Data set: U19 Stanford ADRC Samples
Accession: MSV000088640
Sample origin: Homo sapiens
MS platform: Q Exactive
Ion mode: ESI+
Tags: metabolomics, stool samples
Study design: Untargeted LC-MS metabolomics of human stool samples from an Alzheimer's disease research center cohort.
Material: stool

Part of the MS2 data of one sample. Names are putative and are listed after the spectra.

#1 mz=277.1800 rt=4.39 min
137.0601 [100] [C8H9O2+]; 171.1381 [48] [C10H19O2+]; 81.0701 [18] [C6H9+]; 121.1013 [12] [C9H13+]; 80.9481 [12]; 95.0856 [11] [C7H11+]; 277.1795 [9] [C17H25O3+ precursor]; 111.0442 [9] [C6H7O2+]; 57.0704 [8] [C4H9+]; 157.0497 [8]; 231.1745 [8] [C16H23O+ loss of CH2O2]; 69.0702 [7] [C5H9+]; 109.1014 [7] [C8H13+]; 107.0858 [7] [C8H11+]; 135.1172 [7] [C10H15+]; 138.0634 [6]; 172.1413 [6]; 203.1798 [6] [C15H23+ loss of C2H2O3]; 133.1017 [6] [C10H13+]; 93.0701 [6] [C7H9+]; 123.1171 [6] [C9H15+]; 109.0650 [5] [C7H9O+]
#2 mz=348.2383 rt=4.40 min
189.1125 [100] [C9H17O4+]; 125.0964 [60] [C8H13O+]; 97.1013 [36] [C7H13+]; 171.1018 [33] [C9H15O3+]; 113.0599 [23] [C6H9O2+]; 313.2010 [17] [C17H29O5+ loss of H2O + NH3]; 143.1070 [12] [C8H15O2+]; 190.1158 [9]; 153.0912 [7] [C9H13O2+]; 83.0857 [7] [C6H11+]; 107.0857 [7] [C8H11+]; 165.0549 [5] [C9H9O3+]; 149.0600 [4] [C9H9O2+]; 55.0547 [4] [C4H7+]; 126.0997 [4]; 172.1049 [4]; 135.0808 [4]; 69.0339 [4]; 81.0701 [3]; 93.0700 [3]; 67.0546 [3]; 314.2041 [3]
#3 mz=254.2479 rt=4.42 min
254.2483 [100] [C16H32NO+ precursor]; 121.1014 [33] [C9H13+]; 69.0703 [33] [C5H9+]; 137.0963 [27] [C9H13O+]; 212.2379 [23] [C14H30N+ loss of C2H2O]; 83.0857 [22] [C6H11+]; 97.1013 [21] [C7H13+]; 57.0704 [20] [C4H9+]; 95.0857 [19] [C7H11+]; 87.0442 [17]; 159.1168 [17]; 55.0548 [16] [C4H7+]; 109.1015 [16] [C8H13+]; 60.0449 [15] [C2H6NO+]; 81.0701 [15] [C6H9+]; 97.0650 [14] [C6H9O+]; 123.0805 [11] [C8H11O+]; 111.1171 [10] [C8H15+]; 71.0494 [10] [C4H7O+]; 67.0546 [10] [C5H7+]; 100.0758 [9] [C5H10NO+]; 85.0650 [8] [C5H9O+]
#4 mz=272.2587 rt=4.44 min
254.2481 [100] [C16H32NO+ loss of H2O]; 272.2586 [34] [C16H34NO2+ precursor]; 255.2514 [18]; 100.0758 [14] [C5H10NO+]; 90.9768 [11]; 86.0601 [7] [C4H8NO+]; 88.0758 [5] [C4H10NO+]; 192.1389 [4]; 95.0856 [4] [C7H11+]; 256.2638 [4]; 106.0863 [4] [C4H12NO2+]; 57.0704 [3]; 237.1848 [3]; 71.0495 [3]; 70.0655 [2]; 99.0443 [2]; 81.0701 [2]; 99.0807 [2]; 133.1015 [2]; 69.0702 [2]; 86.0966 [2]; 97.1014 [2]
#5 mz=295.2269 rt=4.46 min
171.1381 [100] [C10H19O2+]; 90.9767 [75]; 295.2270 [48] [C18H31O3+ precursor]; 81.0701 [40] [C6H9+]; 158.9642 [38]; 277.2161 [38] [C18H29O2+ loss of H2O]; 121.1015 [37] [C9H13+]; 95.0856 [30] [C7H11+]; 125.0964 [25] [C8H13O+]; 109.1014 [25] [C8H13+]; 137.0601 [25] [C8H9O2+]; 67.0547 [24] [C5H7+]; 107.0858 [24] [C8H11+]; 93.0699 [24] [C7H9+]; 135.1172 [20] [C10H15+]; 123.0807 [20] [C8H11O+]; 209.1177 [19] [C12H17O3+ loss of C6H14]; 133.1016 [17] [C10H13+]; 99.0805 [17] [C6H11O+]; 71.0859 [17] [C5H11+]; 119.0857 [15] [C9H11+]; 123.1170 [15] [C9H15+]
#6 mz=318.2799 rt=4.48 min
318.2796 [100] [C21H36NO+ precursor]; 80.0497 [25] [C5H6N+]; 256.2636 [4]; 95.0856 [4] [C7H11+]; 109.1014 [3] [C8H13+]; 81.0701 [3] [C6H9+]; 69.0702 [3] [C5H9+]; 91.8903 [2]; 93.0700 [2] [C7H9+]; 137.0964 [2] [C9H13O+]; 102.0915 [2] [C5H12NO+]; 83.0858 [2] [C6H11+]; 97.0649 [2] [C6H9O+]; 91.8927 [1]; 85.0648 [1] [C5H9O+]; 113.0598 [1]; 107.0858 [1] [C8H11+]; 111.0807 [1] [C7H11O+]; 97.1013 [1] [C7H13+]; 109.0650 [1] [C7H9O+]; 121.1015 [1] [C9H13+]; 226.2020 [1]
#7 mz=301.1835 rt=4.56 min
267.1957 [100] [C16H27O3+ loss of H2S]; 283.1729 [66] [C16H27O2S+ loss of H2O]; 249.1850 [51] [C16H25O2+ loss of H4OS]; 169.1049 [50] [C10H17S+]; 301.1834 [48] [C16H29O3S+ precursor]; 119.0858 [38] [C9H11+]; 95.0857 [37] [C7H11+]; 199.0790 [36] [C10H15O2S+]; 181.0684 [36]; 137.0424 [34] [C8H9S+]; 81.0702 [33] [C6H9+]; 69.0702 [31] [C5H9+]; 107.0856 [30] [C8H11+]; 93.0700 [28] [C7H9+]; 105.0701 [27] [C8H9+]; 163.0578 [24] [C10H11S+]; 57.0704 [24] [C4H9+]; 189.1642 [24] [C14H21+]; 121.1014 [23] [C9H13+]; 133.1015 [23] [C10H13+]; 71.0495 [21] [C4H7O+]; 155.0528 [21] [C8H11OS+]
#8 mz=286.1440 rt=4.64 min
201.0551 [100] [C12H9O3+ loss of C5H11N]; 286.1440 [77] [C17H20NO3+ precursor]; 135.0445 [16] [C8H7O2+]; 202.0585 [13]; 112.0759 [7] [C6H10NO+]; 69.0702 [7] [C5H9+]; 171.0441 [5] [C11H7O2+]; 95.0856 [5]; 84.0809 [5] [C5H10N+]; 86.0965 [5] [C5H12N+]; 97.1013 [5]; 173.0601 [4] [C11H9O2+]; 109.1014 [4]; 143.0494 [4] [C10H7O+]; 83.0857 [3]; 81.0701 [3]; 107.0857 [3]; 115.0544 [2] [C9H7+]; 123.1173 [2]; 55.0547 [2]; 136.0477 [2]
#9 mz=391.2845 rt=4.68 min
309.2579 [100] [C23H33+ loss of CH6O4]; 145.1015 [56] [C11H13+]; 355.2633 [56] [C24H35O2+ loss of 2 H2O]; 310.2612 [28]; 373.2739 [25] [C24H37O3+ loss of H2O]; 337.2527 [21] [C24H33O+ loss of 3 H2O]; 149.1327 [21] [C11H17+]; 356.2667 [16]; 215.1796 [13] [C16H23+]; 199.1486 [12] [C15H19+]; 201.1643 [11] [C15H21+]; 147.1171 [10] [C11H15+]; 109.1014 [9] [C8H13+]; 107.0857 [9] [C8H11+]; 213.1641 [9] [C16H21+]; 319.2420 [8] [C24H31+ loss of H8O4]; 159.1169 [8] [C12H15+]; 95.0856 [8] [C7H11+]; 374.2773 [8]; 81.0701 [7] [C6H9+]; 149.0235 [7]; 121.1014 [7] [C9H13+]
#10 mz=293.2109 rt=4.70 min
137.0965 [100] [C9H13O+]; 90.9768 [80]; 293.2108 [53] [C18H29O3+ precursor]; 109.1014 [24] [C8H13+]; 95.0492 [24] [C6H7O+]; 163.1120 [23] [C11H15O+]; 91.8913 [19]; 275.2012 [18] [C18H27O2+ loss of H2O]; 95.0857 [17] [C7H11+]; 158.9644 [16]; 223.1332 [16] [C13H19O3+ loss of C5H10]; 67.0546 [15] [C5H7+]; 80.9481 [14]; 85.0649 [13] [C5H9O+]; 81.0702 [13] [C6H9+]; 93.0700 [13] [C7H9+]; 157.0500 [12]; 123.0807 [12] [C8H11O+]; 107.0857 [12] [C8H11+]; 145.1016 [12] [C11H13+]; 149.0965 [12] [C10H13O+]; 57.0704 [12] [C4H9+]
#11 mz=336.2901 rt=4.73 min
336.2896 [100] [C21H38NO2+ precursor]; 60.0448 [49] [C2H6NO+]; 83.0493 [39] [C5H7O+]; 95.0856 [21] [C7H11+]; 278.2484 [17] [C18H32NO+ loss of C3H6O]; 91.8925 [12]; 90.9765 [12]; 147.1171 [12] [C11H15+]; 100.0757 [11] [C5H10NO+]; 163.0752 [11] [C10H11O2+]; 111.0806 [10] [C7H11O+]; 175.9031 [10]; 69.0702 [10] [C5H9+]; 121.1012 [10] [C9H13+]; 326.2909 [10]; 162.9560 [10]; 165.9893 [9]; 319.2245 [9]; 91.8901 [9]; 81.0701 [9] [C6H9+]; 67.0546 [9] [C5H7+]; 65.0361 [9]
#12 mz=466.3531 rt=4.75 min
395.2947 [100] [C27H39O2+ loss of H9NO3]; 413.3052 [49] [C27H41O3+ loss of 2 H2O + NH3]; 377.2841 [30] [C27H37O+ loss of H11NO4]; 396.2980 [27]; 145.1015 [25] [C11H13+]; 287.2010 [21]; 431.3144 [17]; 313.2169 [17]; 95.0856 [15] [C7H11+]; 143.0859 [15] [C11H11+]; 414.3080 [13]; 109.1014 [12] [C8H13+]; 378.2871 [11]; 197.1331 [11] [C15H17+]; 157.1015 [11] [C12H13+]; 84.0809 [11]; 225.1641 [10] [C17H21+]; 107.0858 [10] [C8H11+]; 97.1014 [10] [C7H13+]; 295.2063 [10]; 251.1794 [10] [C19H23+]; 81.0701 [9] [C6H9+]
#13 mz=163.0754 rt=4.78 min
105.0337 [100] [C7H5O+ loss of C3H6O]; 89.0600 [26]; 163.0758 [24] [C10H11O2+ precursor]; 57.0705 [20]; 105.0700 [14] [C8H9+ loss of C2H2O2]; 55.0548 [8] [C4H7+]; 83.0858 [7]; 122.0966 [6]; 101.0963 [6]; 117.0702 [6] [C9H9+ loss of CH2O2]; 87.0442 [6] [C4H7O2+ loss of C6H4]; 73.0750 [5]; 78.0219 [5]
#14 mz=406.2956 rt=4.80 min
371.2583 [100] [C24H35O3+ loss of H2O + NH3]; 325.2527 [68] [C23H33O+ loss of CH7NO3]; 147.1171 [32] [C11H15+]; 372.2617 [28]; 389.2688 [21] [C24H37O4+ loss of NH3]; 353.2479 [18] [C24H33O2+ loss of 2 H2O + NH3]; 326.2561 [18]; 145.1015 [12] [C11H13+]; 335.2374 [10] [C24H31O+ loss of H9NO3]; 307.2427 [7] [C23H31+ loss of CH9NO4]; 354.2515 [7]; 161.1326 [6] [C12H17+]; 390.2722 [5]; 165.1275 [5] [C11H17O+]; 213.1638 [4] [C16H21+]; 199.1487 [4]; 159.1171 [4]; 107.0857 [3]; 148.1206 [3]; 119.0858 [3]; 211.1487 [3]; 243.1384 [3]
#15 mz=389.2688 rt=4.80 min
149.0236 [100] [C8H5O3+]; 325.2529 [46] [C23H33O+ loss of CH2O2 + H2O]; 147.1172 [36] [C11H15+]; 371.2584 [22] [C24H35O3+ loss of H2O]; 145.1014 [21] [C11H13+]; 71.0860 [20] [C5H11+]; 309.2583 [17] [C23H33+ loss of CH4O4]; 167.0341 [14] [C8H7O4+]; 93.0700 [13] [C7H9+]; 355.2631 [12]; 372.2628 [11]; 57.0704 [10] [C4H9+]; 213.1640 [9] [C16H21+]; 95.0857 [9] [C7H11+]; 353.2481 [8] [C24H33O2+ loss of 2 H2O]; 199.1489 [8] [C15H19+]; 335.2371 [8] [C24H31O+ loss of 3 H2O]; 326.2558 [7]; 165.1275 [7] [C11H17O+]; 307.2421 [6] [C23H31+ loss of CH6O4]; 89.0597 [6]; 109.1014 [6] [C8H13+]
#16 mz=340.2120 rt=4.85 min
221.1175 [100] [C13H17O3+]; 287.1644 [85] [C18H23O3+ loss of 2 H2O + NH3]; 305.1750 [76] [C18H25O4+ loss of H2O + NH3]; 85.0650 [61] [C5H9O+]; 323.1854 [54] [C18H27O5+ loss of NH3]; 57.0704 [49] [C4H9+]; 259.1693 [31] [C17H23O2+ loss of CH7NO3]; 90.9768 [23]; 222.1210 [19]; 288.1678 [19]; 179.0705 [19] [C10H11O3+]; 306.1783 [16]; 153.0912 [15] [C9H13O2+]; 195.1021 [13] [C11H15O3+]; 324.1890 [12]; 219.1382 [11] [C14H19O2+]; 83.0857 [8] [C6H11+]; 207.1024 [8] [C12H15O3+]; 67.0547 [8] [C5H7+]; 93.0702 [7] [C7H9+]; 277.1799 [7] [C17H25O3+ loss of CH5NO2]; 135.0809 [5] [C9H11O+]
#17 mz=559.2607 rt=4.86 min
440.2234 [100]; 250.1028 [72] [C17H13FN+]; 292.1496 [41] [C20H19FN+]; 441.2267 [29]; 276.1184 [26] [C19H15FN+]; 380.1657 [16]; 422.2131 [13]; 251.1062 [12]; 294.1656 [9] [C20H21FN+]; 293.1539 [9]; 466.2018 [8]; 362.1556 [8]; 238.1028 [7] [C16H13FN+]; 120.0446 [6] [C7H6NO+]; 249.0948 [5]; 423.2155 [5]; 320.1445 [5]; 318.1658 [4] [C22H21FN+]; 277.1220 [4]; 252.1186 [4]; 381.1688 [4]; 91.8912 [3]
#18 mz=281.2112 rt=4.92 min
69.0702 [100] [C5H9+]; 83.0856 [88] [C6H11+]; 240.2688 [61]; 97.1013 [55] [C7H13+]; 82.9451 [51]; 281.2116 [50] [C17H29O3+ precursor]; 71.0858 [41] [C5H11+]; 225.1029 [39]; 111.1170 [39] [C8H15+]; 263.2008 [38] [C17H27O2+ loss of H2O]; 95.0856 [33] [C7H11+]; 55.0548 [32] [C4H7+]; 109.1013 [29] [C8H13+]; 84.9600 [27]; 107.0856 [26] [C8H11+]; 81.0700 [23] [C6H9+]; 60.0449 [23]; 209.0786 [22]; 135.0811 [20] [C9H11O+]; 57.0703 [20] [C4H9+]; 85.1012 [17] [C6H13+]; 105.0695 [17] [C8H9+]
#19 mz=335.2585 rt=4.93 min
317.2477 [100] [C21H33O2+ loss of H2O]; 289.2531 [35] [C20H33O+ loss of CH2O2]; 318.2510 [25]; 335.2584 [14] [C21H35O3+ precursor]; 105.0701 [14] [C8H9+]; 81.0701 [13] [C6H9+]; 147.1171 [12] [C11H15+]; 121.1015 [12] [C9H13+]; 89.0234 [10] [C3H5O3+]; 109.1014 [10] [C8H13+]; 95.0855 [9] [C7H11+]; 290.2560 [8]; 107.0858 [8] [C8H11+]; 69.0702 [8] [C5H9+]; 133.1015 [7] [C10H13+]; 90.9768 [7]; 161.1326 [7] [C12H17+]; 83.0857 [7] [C6H11+]; 119.0859 [7] [C9H11+]; 145.0865 [7] [C7H13O3+]; 97.0649 [7] [C6H9O+]; 97.1012 [6] [C7H13+]
#20 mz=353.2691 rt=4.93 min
103.0755 [100] [C5H11O2+]; 317.2477 [48] [C21H33O2+ loss of 2 H2O]; 59.0496 [21] [C3H7O+]; 289.2529 [17] [C20H33O+ loss of CH2O2 + H2O]; 90.9767 [12]; 335.2579 [11] [C21H35O3+ loss of H2O]; 80.9482 [10]; 121.1016 [9] [C9H13+]; 87.0442 [9] [C4H7O2+]; 133.1014 [8] [C10H13+]; 81.0702 [7] [C6H9+]; 353.2668 [7] [C21H37O4+ precursor]; 109.1013 [7] [C8H13+]; 83.0858 [7] [C6H11+]; 93.0698 [6] [C7H9+]; 123.0806 [6] [C8H11O+]; 318.2507 [6]; 205.8842 [6]; 290.2569 [5]; 91.8914 [5]; 209.2315 [5]; 69.0702 [5] [C5H9+]

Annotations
1 (277.1800): The ion is C17H25O3+. Estimated probability 1.00.
2 (348.2383): C17H34NO6+; most likely C17H30O6 as [M+NH4]+. No structure assigned. Likely class: Fatty Acyls. Estimated probability 0.97.
3 (254.2479): The ion is C16H32NO+.
4 (272.2587): C16H34NO2+; most likely C16H33NO2 as [M+H]+. No structure assigned.
Candidates for C16H33NO2 [M+H]+, with the chance of each: CCCCCCCCCCCCN1CCOC(O)C1 (in silico), p=0.11; none of these, p=0.89
5 (295.2269): The ion is C18H31O3+.
6 (318.2799): The ion is C21H36NO+. Estimated probability 0.91.
7 (301.1835): Precursor ion composition C16H29O3S+; no structure assigned.
8 (286.1440): [M+H]+ of C17H19NO3. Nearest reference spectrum Piperine, O=C(C=CC=Cc1ccc2c(c1)OCO2)N1CCCCC1; the fit is partial, so an isomer is as likely. Belongs to Alkaloids and derivatives.
9 (391.2845): [M+H]+ of 12-Ketolithocholic acid (C24H38O4); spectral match. CC(CCC(=O)O)C1CCC2C3CCC4CC(O)CCC4(C)C3CC(=O)C12C. Belongs to Lipids and lipid-like molecules / Steroids and steroid derivatives.
10 (293.2109): The ion is C18H29O3+.
11 (336.2901): The ion is C21H38NO2+. Estimated probability 0.99.
Candidates for C21H34O2 [M+NH4]+, with the chance of each: 3alpha-hydroxy-5alpha-pregnan-20-one, CC(=O)C1CCC2C3CCC4CC(O)CCC4(C)C3CCC12C, p=0.07; Methasterone, CC1CC2(C)C(CCC3C2CCC2(C)C3CCC2(C)O)CC1=O, p=0.04; none of these, p=0.89
12 (466.3531): C27H48NO5+; most likely C27H44O5 as [M+NH4]+. No structure assigned. Likely class: Steroids and steroid derivatives.
Candidates for C27H44O5 [M+NH4]+, with the chance of each: 3alpha,12alpha-Dihydroxy-7-oxo-5beta-cholestan-26-oic acid, CC(CCCC(C)C1CCC2C3C(=O)CC4CC(O)CCC4(C)C3CC(O)C12C)C(=O)O, p=0.15; CC1(C)CCC(C(C)(O)C2CCC3(O)C4=CCC5CC(O)C(O)CC5(C)C4CCC23C)O1, p=0.04; none of these, p=0.81
13 (163.0754): The ion is C10H11O2+.
14 (406.2956): The ion is C24H40NO4+. Likely class: Steroids and steroid derivatives. Estimated probability 1.00.
15 (389.2688): The ion is C24H37O4+. Likely class: Steroids and steroid derivatives. Estimated probability 1.00.
16 (340.2120): C18H30NO5+; most likely C18H26O5 as [M+NH4]+. No structure assigned. Estimated probability 0.96.
17 (559.2607): C33H36FN2O5+; most likely C33H35FN2O5 as [M+H]+. No structure assigned. Likely class: Pyrroles. Estimated probability 1.00.
18 (281.2112): The ion is C17H29O3+. Estimated probability 1.00.
19 (335.2585): The ion is C21H35O3+. Estimated probability 0.99.
20 (353.2691): C21H37O4+; most likely C21H36O4 as [M+H]+. No structure assigned.
